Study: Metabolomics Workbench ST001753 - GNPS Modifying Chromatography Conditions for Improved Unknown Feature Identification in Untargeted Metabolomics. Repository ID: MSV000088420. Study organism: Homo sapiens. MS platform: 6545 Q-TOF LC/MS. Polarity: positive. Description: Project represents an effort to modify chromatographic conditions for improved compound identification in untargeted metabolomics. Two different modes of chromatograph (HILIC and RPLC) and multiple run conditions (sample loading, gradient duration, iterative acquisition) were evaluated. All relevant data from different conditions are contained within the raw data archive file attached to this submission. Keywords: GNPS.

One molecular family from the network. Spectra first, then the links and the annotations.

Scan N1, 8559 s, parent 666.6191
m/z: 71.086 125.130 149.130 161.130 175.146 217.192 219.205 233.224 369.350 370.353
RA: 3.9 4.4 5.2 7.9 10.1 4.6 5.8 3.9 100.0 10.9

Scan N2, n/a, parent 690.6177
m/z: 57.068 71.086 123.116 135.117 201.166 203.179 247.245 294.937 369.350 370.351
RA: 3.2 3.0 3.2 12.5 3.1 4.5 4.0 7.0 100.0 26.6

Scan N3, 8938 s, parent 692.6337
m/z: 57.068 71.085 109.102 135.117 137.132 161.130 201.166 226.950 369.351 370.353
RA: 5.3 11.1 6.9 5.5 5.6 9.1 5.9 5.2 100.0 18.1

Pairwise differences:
N1 to N3: +26.015, +C2H2
N2 to N3: +2.016, +H2

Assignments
N3: Assigned ions: 369.351 C27H45+, 137.132 C10H17+, 109.102 C8H13+, 71.085 C5H11+. cholesteryl ester; CE 20:3; C47H78O2; [M+NH4]+.
N1: CE 18:2, C45H76O2, [M+NH4]+; cholesteryl ester by its class-specific fragments. Double-bond position and branching are not determined.
N2: Level 3: CE 20:4 | C47H76O2 | [M+NH4]+. Double-bond position and branching are not determined.
